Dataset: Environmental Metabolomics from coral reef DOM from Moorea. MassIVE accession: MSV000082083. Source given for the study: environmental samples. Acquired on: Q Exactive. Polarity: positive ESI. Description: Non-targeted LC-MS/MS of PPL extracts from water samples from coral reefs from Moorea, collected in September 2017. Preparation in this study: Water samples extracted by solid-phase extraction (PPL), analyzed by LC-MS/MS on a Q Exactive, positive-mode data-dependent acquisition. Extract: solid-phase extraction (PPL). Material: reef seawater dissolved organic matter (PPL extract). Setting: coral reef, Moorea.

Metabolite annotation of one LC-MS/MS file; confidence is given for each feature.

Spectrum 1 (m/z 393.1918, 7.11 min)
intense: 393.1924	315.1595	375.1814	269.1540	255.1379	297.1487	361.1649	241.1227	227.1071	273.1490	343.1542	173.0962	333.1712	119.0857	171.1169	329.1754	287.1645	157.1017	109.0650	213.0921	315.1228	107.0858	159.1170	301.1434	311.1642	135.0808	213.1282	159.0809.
The ion is C21H29O7+.
Assigned peaks: m/z 393.1924 C21H29O7+ precursor; m/z 375.1814 C21H27O6+; m/z 361.1649 C20H25O6+; m/z 343.1542 C20H23O5+; m/z 333.1712 C19H25O5+; m/z 329.1754 C20H25O4+; m/z 315.1595 C19H23O4+; m/z 315.1228 C18H19O5+; m/z 311.1642 C20H23O3+; m/z 301.1434 C18H21O4+; m/z 297.1487 C19H21O3+; m/z 287.1645 C18H23O3+; m/z 273.1490 C17H21O3+; m/z 269.1540 C18H21O2+; m/z 255.1379 C17H19O2+; m/z 241.1227 C16H17O2+; m/z 227.1071 C15H15O2+; m/z 213.1282 C15H17O+; m/z 213.0921 C14H13O2+; m/z 173.0962 C12H13O+; m/z 171.1169 C13H15+; m/z 159.1170 C12H15+; m/z 159.0809 C11H11O+; m/z 157.1017 C12H13+; m/z 135.0808 C9H11O+; m/z 119.0857 C9H11+; m/z 109.0650 C7H9O+; m/z 107.0858 C8H11+

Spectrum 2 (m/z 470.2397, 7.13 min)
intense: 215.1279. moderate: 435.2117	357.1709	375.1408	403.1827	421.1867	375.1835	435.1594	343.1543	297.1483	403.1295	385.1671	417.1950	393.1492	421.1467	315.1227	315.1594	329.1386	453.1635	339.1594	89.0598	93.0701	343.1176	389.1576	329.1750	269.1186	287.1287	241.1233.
The ion is C23H36NO9+.
Assigned peaks: m/z 421.1867 C22H29O8+; m/z 403.1827 C18H29NO9+•; m/z 357.1709 C21H25O5+; m/z 343.1543 C20H23O5+; m/z 339.1594 C21H23O4+; m/z 329.1750 C20H25O4+; m/z 241.1233 C16H17O2+; m/z 215.1279 C11H19O4+; m/z 93.0701 C7H9+; m/z 89.0598 C4H9O2+

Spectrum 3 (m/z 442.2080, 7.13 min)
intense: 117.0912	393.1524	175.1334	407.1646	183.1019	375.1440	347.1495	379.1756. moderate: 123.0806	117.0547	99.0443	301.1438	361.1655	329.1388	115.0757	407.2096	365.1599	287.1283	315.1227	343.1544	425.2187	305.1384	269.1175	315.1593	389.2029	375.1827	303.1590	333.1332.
Likely formula C21H28O9 ([M+NH4]+, ion C21H32NO9+).
Assigned peaks: m/z 379.1756 C20H27O7+; m/z 375.1440 C20H23O7+; m/z 365.1599 C19H25O7+; m/z 361.1655 C20H25O6+; m/z 347.1495 C19H23O6+; m/z 343.1544 C20H23O5+; m/z 333.1332 C18H21O6+; m/z 329.1388 C19H21O5+; m/z 315.1593 C19H23O4+; m/z 315.1227 C18H19O5+; m/z 305.1384 C17H21O5+; m/z 303.1590 C18H23O4+; m/z 301.1438 C18H21O4+; m/z 183.1019 C10H15O3+; m/z 175.1334 C9H19O3+; m/z 123.0806 C8H11O+; m/z 117.0912 C6H13O2+; m/z 117.0547 C5H9O3+; m/z 115.0757 C6H11O2+; m/z 99.0443 C5H7O2+

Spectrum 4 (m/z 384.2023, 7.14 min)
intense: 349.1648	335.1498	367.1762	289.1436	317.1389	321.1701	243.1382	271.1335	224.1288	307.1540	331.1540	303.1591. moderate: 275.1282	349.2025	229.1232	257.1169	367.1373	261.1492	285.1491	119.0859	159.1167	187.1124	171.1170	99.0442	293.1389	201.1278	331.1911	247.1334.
The ion is C19H30NO7+.
Assigned peaks: m/z 367.1762 C19H27O7+; m/z 349.1648 C19H25O6+; m/z 335.1498 C18H23O6+; m/z 331.1540 C19H23O5+; m/z 321.1701 C18H25O5+; m/z 317.1389 C18H21O5+; m/z 307.1540 C17H23O5+; m/z 303.1591 C18H23O4+; m/z 293.1389 C16H21O5+; m/z 289.1436 C17H21O4+; m/z 285.1491 C18H21O3+; m/z 275.1282 C16H19O4+; m/z 271.1335 C17H19O3+; m/z 261.1492 C16H21O3+; m/z 257.1169 C16H17O3+; m/z 247.1334 C15H19O3+; m/z 243.1382 C16H19O2+; m/z 224.1288 C12H18NO3+; m/z 201.1278 C14H17O+; m/z 187.1124 C13H15O+; m/z 171.1170 C13H15+; m/z 159.1167 C12H15+; m/z 119.0859 C9H11+; m/z 99.0442 C5H7O2+

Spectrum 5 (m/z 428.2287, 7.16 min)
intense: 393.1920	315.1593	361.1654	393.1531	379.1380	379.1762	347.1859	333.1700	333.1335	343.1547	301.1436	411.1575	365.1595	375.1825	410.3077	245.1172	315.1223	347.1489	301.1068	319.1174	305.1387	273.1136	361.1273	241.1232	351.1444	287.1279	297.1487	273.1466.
Likely formula C21H30O8 ([M+NH4]+, ion C21H34NO8+).
Assigned peaks: m/z 393.1920 C21H29O7+; m/z 379.1762 C20H27O7+; m/z 375.1825 C21H27O6+; m/z 365.1595 C19H25O7+; m/z 361.1654 C20H25O6+; m/z 351.1444 C18H23O7+; m/z 347.1859 C20H27O5+; m/z 347.1489 C19H23O6+; m/z 343.1547 C20H23O5+; m/z 333.1700 C19H25O5+; m/z 333.1335 C18H21O6+; m/z 315.1593 C19H23O4+; m/z 315.1223 C18H19O5+; m/z 301.1436 C18H21O4+; m/z 297.1487 C19H21O3+

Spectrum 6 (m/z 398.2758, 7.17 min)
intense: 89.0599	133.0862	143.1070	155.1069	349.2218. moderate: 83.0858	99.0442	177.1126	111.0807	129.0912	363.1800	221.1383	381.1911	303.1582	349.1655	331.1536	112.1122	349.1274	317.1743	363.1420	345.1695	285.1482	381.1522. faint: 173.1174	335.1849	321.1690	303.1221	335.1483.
Likely formula C18H36O8 ([M+NH4]+, ion C18H40NO8+).
Assigned peaks: m/z 349.2218 C17H33O7+; m/z 221.1383 C10H21O5+; m/z 177.1126 C8H17O4+; m/z 173.1174 C9H17O3+; m/z 155.1069 C9H15O2+; m/z 143.1070 C8H15O2+; m/z 133.0862 C6H13O3+; m/z 129.0912 C7H13O2+; m/z 111.0807 C7H11O+; m/z 99.0442 C5H7O2+; m/z 89.0599 C4H9O2+; m/z 83.0858 C6H11+

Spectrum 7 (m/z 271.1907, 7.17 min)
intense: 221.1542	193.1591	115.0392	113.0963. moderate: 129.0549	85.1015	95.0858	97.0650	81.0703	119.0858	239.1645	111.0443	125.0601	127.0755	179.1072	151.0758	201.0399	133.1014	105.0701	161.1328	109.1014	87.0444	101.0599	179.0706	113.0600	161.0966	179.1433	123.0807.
Likely formula C15H26O4 ([M+H]+, ion C15H27O4+).
Assigned peaks: m/z 239.1645 C14H23O3+; m/z 221.1542 C14H21O2+; m/z 193.1591 C13H21O+; m/z 179.1433 C12H19O+; m/z 161.1328 C12H17+; m/z 133.1014 C10H13+; m/z 129.0549 C6H9O3+; m/z 127.0755 C7H11O2+; m/z 125.0601 C7H9O2+; m/z 123.0807 C8H11O+; m/z 119.0858 C9H11+; m/z 115.0392 C5H7O3+; m/z 113.0963 C7H13O+; m/z 113.0600 C6H9O2+; m/z 111.0443 C6H7O2+; m/z 109.1014 C8H13+; m/z 105.0701 C8H9+; m/z 101.0599 C5H9O2+; m/z 97.0650 C6H9O+; m/z 95.0858 C7H11+; m/z 87.0444 C4H7O2+; m/z 85.1015 C6H13+; m/z 81.0703 C6H9+

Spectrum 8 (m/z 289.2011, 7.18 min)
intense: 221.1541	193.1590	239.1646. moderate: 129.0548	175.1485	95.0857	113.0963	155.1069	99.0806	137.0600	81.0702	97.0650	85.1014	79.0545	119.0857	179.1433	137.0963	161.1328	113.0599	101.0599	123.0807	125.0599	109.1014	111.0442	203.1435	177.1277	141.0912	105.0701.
Likely formula C15H28O5 ([M+H]+, ion C15H29O5+).
Assigned peaks: m/z 239.1646 C14H23O3+; m/z 221.1541 C14H21O2+; m/z 203.1435 C14H19O+; m/z 193.1590 C13H21O+; m/z 179.1433 C12H19O+; m/z 177.1277 C12H17O+; m/z 175.1485 C13H19+; m/z 161.1328 C12H17+; m/z 155.1069 C9H15O2+; m/z 141.0912 C8H13O2+; m/z 137.0963 C9H13O+; m/z 137.0600 C8H9O2+; m/z 129.0548 C6H9O3+; m/z 125.0599 C7H9O2+; m/z 123.0807 C8H11O+; m/z 119.0857 C9H11+; m/z 113.0963 C7H13O+; m/z 113.0599 C6H9O2+; m/z 111.0442 C6H7O2+; m/z 109.1014 C8H13+; m/z 105.0701 C8H9+; m/z 101.0599 C5H9O2+; m/z 99.0806 C6H11O+; m/z 97.0650 C6H9O+; m/z 95.0857 C7H11+; m/z 85.1014 C6H13+; m/z 81.0702 C6H9+; m/z 79.0545 C6H7+

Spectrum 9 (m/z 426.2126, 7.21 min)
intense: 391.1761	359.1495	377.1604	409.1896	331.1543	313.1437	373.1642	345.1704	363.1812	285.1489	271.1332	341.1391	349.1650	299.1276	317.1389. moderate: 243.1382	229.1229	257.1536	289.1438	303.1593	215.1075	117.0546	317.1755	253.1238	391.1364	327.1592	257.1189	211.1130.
Likely formula C21H28O8 ([M+NH4]+, ion C21H32NO8+).
Assigned peaks: m/z 391.1761 C21H27O7+; m/z 377.1604 C20H25O7+; m/z 373.1642 C21H25O6+; m/z 363.1812 C20H27O6+; m/z 359.1495 C20H23O6+; m/z 349.1650 C19H25O6+; m/z 345.1704 C20H25O5+; m/z 341.1391 C20H21O5+; m/z 331.1543 C19H23O5+; m/z 327.1592 C20H23O4+; m/z 317.1755 C19H25O4+; m/z 317.1389 C18H21O5+; m/z 313.1437 C19H21O4+; m/z 303.1593 C18H23O4+; m/z 299.1276 C18H19O4+; m/z 289.1438 C17H21O4+; m/z 285.1489 C18H21O3+; m/z 257.1536 C17H21O2+; m/z 243.1382 C16H19O2+; m/z 229.1229 C15H17O2+; m/z 215.1075 C14H15O2+; m/z 211.1130 C15H15O+; m/z 117.0546 C5H9O3+

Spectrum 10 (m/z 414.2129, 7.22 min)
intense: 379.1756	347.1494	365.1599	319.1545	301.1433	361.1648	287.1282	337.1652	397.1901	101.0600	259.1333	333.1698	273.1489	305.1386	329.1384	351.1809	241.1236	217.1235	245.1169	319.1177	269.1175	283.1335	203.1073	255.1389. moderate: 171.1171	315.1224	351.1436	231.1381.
Likely formula C20H28O8 ([M+NH4]+, ion C20H32NO8+).
Assigned peaks: m/z 379.1756 C20H27O7+; m/z 365.1599 C19H25O7+; m/z 361.1648 C20H25O6+; m/z 351.1809 C19H27O6+; m/z 351.1436 C18H23O7+; m/z 347.1494 C19H23O6+; m/z 337.1652 C18H25O6+; m/z 333.1698 C19H25O5+; m/z 329.1384 C19H21O5+; m/z 319.1545 C18H23O5+; m/z 319.1177 C17H19O6+; m/z 315.1224 C18H19O5+; m/z 305.1386 C17H21O5+; m/z 301.1433 C18H21O4+; m/z 287.1282 C17H19O4+; m/z 283.1335 C18H19O3+; m/z 273.1489 C17H21O3+; m/z 269.1175 C17H17O3+; m/z 255.1389 C17H19O2+; m/z 231.1381 C15H19O2+; m/z 217.1235 C14H17O2+; m/z 203.1073 C13H15O2+; m/z 171.1171 C13H15+; m/z 101.0600 C5H9O2+

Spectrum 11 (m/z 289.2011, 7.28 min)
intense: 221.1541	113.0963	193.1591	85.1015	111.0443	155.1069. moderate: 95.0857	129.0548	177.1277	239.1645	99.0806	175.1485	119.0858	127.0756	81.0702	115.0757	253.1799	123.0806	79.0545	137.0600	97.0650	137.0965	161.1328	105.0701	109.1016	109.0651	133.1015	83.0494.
Likely formula C15H28O5 ([M+H]+, ion C15H29O5+).
Assigned peaks: m/z 253.1799 C15H25O3+; m/z 239.1645 C14H23O3+; m/z 221.1541 C14H21O2+; m/z 193.1591 C13H21O+; m/z 177.1277 C12H17O+; m/z 175.1485 C13H19+; m/z 161.1328 C12H17+; m/z 155.1069 C9H15O2+; m/z 137.0965 C9H13O+; m/z 137.0600 C8H9O2+; m/z 133.1015 C10H13+; m/z 129.0548 C6H9O3+; m/z 127.0756 C7H11O2+; m/z 123.0806 C8H11O+; m/z 119.0858 C9H11+; m/z 115.0757 C6H11O2+; m/z 113.0963 C7H13O+; m/z 111.0443 C6H7O2+; m/z 109.1016 C8H13+; m/z 109.0651 C7H9O+; m/z 105.0701 C8H9+; m/z 99.0806 C6H11O+; m/z 97.0650 C6H9O+; m/z 95.0857 C7H11+; m/z 85.1015 C6H13+; m/z 83.0494 C5H7O+; m/z 81.0702 C6H9+; m/z 79.0545 C6H7+

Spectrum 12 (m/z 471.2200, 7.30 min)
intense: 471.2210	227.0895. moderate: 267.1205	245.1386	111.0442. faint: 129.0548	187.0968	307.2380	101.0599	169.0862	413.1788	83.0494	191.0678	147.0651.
Likely formula C21H36O10 ([M+Na]+, ion C21H36NaO10+).
Assigned peaks: m/z 471.2210 C21H36NaO10+ precursor; m/z 413.1788 C18H30NaO9+; m/z 267.1205 C12H20NaO5+; m/z 245.1386 C12H21O5+; m/z 227.0895 C9H16NaO5+; m/z 187.0968 C9H15O4+; m/z 169.0862 C9H13O3+; m/z 129.0548 C6H9O3+; m/z 111.0442 C6H7O2+; m/z 101.0599 C5H9O2+; m/z 83.0494 C5H7O+

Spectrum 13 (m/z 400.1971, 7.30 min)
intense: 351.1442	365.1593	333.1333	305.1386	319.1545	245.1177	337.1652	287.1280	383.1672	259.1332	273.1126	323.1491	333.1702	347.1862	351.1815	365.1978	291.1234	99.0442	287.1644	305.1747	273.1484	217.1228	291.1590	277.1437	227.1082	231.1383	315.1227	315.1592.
Likely formula C19H26O8 ([M+NH4]+, ion C19H30NO8+).
Assigned peaks: m/z 365.1593 C19H25O7+; m/z 351.1442 C18H23O7+; m/z 337.1652 C18H25O6+; m/z 333.1333 C18H21O6+; m/z 323.1491 C17H23O6+; m/z 319.1545 C18H23O5+; m/z 315.1227 C18H19O5+; m/z 305.1747 C18H25O4+; m/z 305.1386 C17H21O5+; m/z 291.1590 C17H23O4+; m/z 291.1234 C16H19O5+; m/z 287.1644 C18H23O3+; m/z 287.1280 C17H19O4+; m/z 277.1437 C16H21O4+; m/z 273.1484 C17H21O3+; m/z 273.1126 C16H17O4+; m/z 259.1332 C16H19O3+; m/z 231.1383 C15H19O2+; m/z 217.1228 C14H17O2+; m/z 99.0442 C5H7O2+

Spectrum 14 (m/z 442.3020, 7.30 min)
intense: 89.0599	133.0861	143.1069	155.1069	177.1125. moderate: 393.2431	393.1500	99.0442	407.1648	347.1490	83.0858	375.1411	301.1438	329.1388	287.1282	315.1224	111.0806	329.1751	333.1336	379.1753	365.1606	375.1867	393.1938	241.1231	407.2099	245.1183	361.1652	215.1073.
Likely formula C20H40O9 ([M+NH4]+, ion C20H44NO9+).
Assigned peaks: m/z 241.1231 C16H17O2+; m/z 215.1073 C14H15O2+; m/z 177.1125 C8H17O4+; m/z 155.1069 C9H15O2+; m/z 143.1069 C8H15O2+; m/z 133.0861 C6H13O3+; m/z 111.0806 C7H11O+; m/z 99.0442 C5H7O2+; m/z 89.0599 C4H9O2+; m/z 83.0858 C6H11+

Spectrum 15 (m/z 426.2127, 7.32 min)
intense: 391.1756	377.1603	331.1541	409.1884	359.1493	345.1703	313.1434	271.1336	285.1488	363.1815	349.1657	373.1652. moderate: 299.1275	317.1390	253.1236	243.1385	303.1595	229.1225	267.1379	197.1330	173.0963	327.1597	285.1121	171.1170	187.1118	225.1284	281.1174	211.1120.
Likely formula C21H28O8 ([M+NH4]+, ion C21H32NO8+).
Assigned peaks: m/z 391.1756 C21H27O7+; m/z 377.1603 C20H25O7+; m/z 373.1652 C21H25O6+; m/z 363.1815 C20H27O6+; m/z 359.1493 C20H23O6+; m/z 349.1657 C19H25O6+; m/z 345.1703 C20H25O5+; m/z 331.1541 C19H23O5+; m/z 327.1597 C20H23O4+; m/z 317.1390 C18H21O5+; m/z 313.1434 C19H21O4+; m/z 303.1595 C18H23O4+; m/z 299.1275 C18H19O4+; m/z 285.1488 C18H21O3+; m/z 281.1174 C18H17O3+; m/z 267.1379 C18H19O2+; m/z 243.1385 C16H19O2+; m/z 229.1225 C15H17O2+; m/z 225.1284 C16H17O+; m/z 211.1120 C15H15O+; m/z 197.1330 C15H17+; m/z 187.1118 C13H15O+; m/z 173.0963 C12H13O+; m/z 171.1170 C13H15+

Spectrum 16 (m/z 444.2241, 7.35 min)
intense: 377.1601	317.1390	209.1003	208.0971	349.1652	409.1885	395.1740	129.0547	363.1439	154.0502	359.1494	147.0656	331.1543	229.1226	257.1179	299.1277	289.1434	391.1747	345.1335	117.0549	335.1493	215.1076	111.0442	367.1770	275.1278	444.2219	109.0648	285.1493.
The ion is C21H34NO9+.
Assigned peaks: m/z 444.2219 C21H34NO9+ precursor; m/z 391.1747 C21H27O7+; m/z 377.1601 C20H25O7+; m/z 367.1770 C19H27O7+; m/z 363.1439 C19H23O7+; m/z 359.1494 C20H23O6+; m/z 349.1652 C19H25O6+; m/z 345.1335 C19H21O6+; m/z 335.1493 C18H23O6+; m/z 331.1543 C19H23O5+; m/z 317.1390 C18H21O5+; m/z 299.1277 C18H19O4+; m/z 285.1493 C18H21O3+; m/z 229.1226 C15H17O2+; m/z 215.1076 C14H15O2+; m/z 208.0971 C11H14NO3+; m/z 154.0502 C7H8NO3+; m/z 147.0656 C6H11O4+; m/z 129.0547 C6H9O3+; m/z 117.0549 C5H9O3+; m/z 111.0442 C6H7O2+; m/z 109.0648 C7H9O+

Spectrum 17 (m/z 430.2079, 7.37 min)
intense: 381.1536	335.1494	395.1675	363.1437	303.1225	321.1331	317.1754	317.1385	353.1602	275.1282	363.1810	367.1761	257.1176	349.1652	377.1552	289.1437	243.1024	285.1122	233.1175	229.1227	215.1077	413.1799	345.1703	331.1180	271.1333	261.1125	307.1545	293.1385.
Likely formula C20H28O9 ([M+NH4]+, ion C20H32NO9+).
Assigned peaks: m/z 413.1799 C20H29O9+; m/z 381.1536 C19H25O8+; m/z 367.1761 C19H27O7+; m/z 363.1437 C19H23O7+; m/z 353.1602 C18H25O7+; m/z 349.1652 C19H25O6+; m/z 335.1494 C18H23O6+; m/z 331.1180 C18H19O6+; m/z 321.1331 C17H21O6+; m/z 317.1754 C19H25O4+; m/z 317.1385 C18H21O5+; m/z 307.1545 C17H23O5+; m/z 303.1225 C17H19O5+; m/z 293.1385 C16H21O5+; m/z 289.1437 C17H21O4+; m/z 285.1122 C17H17O4+; m/z 271.1333 C17H19O3+; m/z 233.1175 C14H17O3+; m/z 229.1227 C15H17O2+; m/z 215.1077 C14H15O2+

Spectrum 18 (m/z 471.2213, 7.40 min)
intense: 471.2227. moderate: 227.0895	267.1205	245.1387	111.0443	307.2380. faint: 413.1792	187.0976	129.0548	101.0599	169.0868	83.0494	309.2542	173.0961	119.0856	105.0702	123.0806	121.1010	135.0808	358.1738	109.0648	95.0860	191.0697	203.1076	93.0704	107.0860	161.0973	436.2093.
Likely formula C21H36O10 ([M+Na]+, ion C21H36NaO10+).
Assigned peaks: m/z 471.2227 C21H36NaO10+ precursor; m/z 413.1792 C18H30NaO9+; m/z 267.1205 C12H20NaO5+; m/z 245.1387 C12H21O5+; m/z 227.0895 C9H16NaO5+; m/z 187.0976 C9H15O4+; m/z 173.0961 C12H13O+; m/z 169.0868 C9H13O3+; m/z 135.0808 C9H11O+; m/z 129.0548 C6H9O3+; m/z 123.0806 C8H11O+; m/z 121.1010 C9H13+; m/z 119.0856 C9H11+; m/z 111.0443 C6H7O2+; m/z 105.0702 C8H9+; m/z 101.0599 C5H9O2+; m/z 83.0494 C5H7O+

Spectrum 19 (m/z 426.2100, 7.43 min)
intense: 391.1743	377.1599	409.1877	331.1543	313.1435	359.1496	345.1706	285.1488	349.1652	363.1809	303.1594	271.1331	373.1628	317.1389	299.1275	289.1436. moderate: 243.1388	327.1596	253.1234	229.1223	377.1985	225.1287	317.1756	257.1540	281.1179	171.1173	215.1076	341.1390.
Likely formula C21H28O8 ([M+NH4]+, ion C21H32NO8+).
Assigned peaks: m/z 409.1877 C21H29O8+; m/z 391.1743 C21H27O7+; m/z 377.1599 C20H25O7+; m/z 363.1809 C20H27O6+; m/z 359.1496 C20H23O6+; m/z 349.1652 C19H25O6+; m/z 345.1706 C20H25O5+; m/z 341.1390 C20H21O5+; m/z 331.1543 C19H23O5+; m/z 327.1596 C20H23O4+; m/z 317.1756 C19H25O4+; m/z 317.1389 C18H21O5+; m/z 313.1435 C19H21O4+; m/z 303.1594 C18H23O4+; m/z 299.1275 C18H19O4+; m/z 289.1436 C17H21O4+; m/z 285.1488 C18H21O3+; m/z 281.1179 C18H17O3+; m/z 257.1540 C17H21O2+; m/z 243.1388 C16H19O2+; m/z 229.1223 C15H17O2+; m/z 225.1287 C16H17O+; m/z 215.1076 C14H15O2+; m/z 171.1173 C13H15+

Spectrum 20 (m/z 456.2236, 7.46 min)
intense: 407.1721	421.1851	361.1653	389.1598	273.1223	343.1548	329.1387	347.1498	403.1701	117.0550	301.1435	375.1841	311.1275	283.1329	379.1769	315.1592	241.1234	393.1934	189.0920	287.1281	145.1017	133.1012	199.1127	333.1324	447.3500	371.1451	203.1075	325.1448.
The ion is C22H34NO9+.
Assigned peaks: m/z 421.1851 C22H29O8+; m/z 407.1721 C21H27O8+; m/z 389.1598 C21H25O7+; m/z 379.1769 C20H27O7+; m/z 361.1653 C20H25O6+; m/z 347.1498 C19H23O6+; m/z 343.1548 C20H23O5+; m/z 329.1387 C19H21O5+; m/z 325.1448 C20H21O4+; m/z 315.1592 C19H23O4+; m/z 311.1275 C19H19O4+; m/z 273.1223 C12H19NO6+•; m/z 241.1234 C16H17O2+; m/z 203.1075 C13H15O2+; m/z 199.1127 C14H15O+; m/z 189.0920 C12H13O2+; m/z 145.1017 C11H13+; m/z 133.1012 C10H13+; m/z 117.0550 C5H9O3+
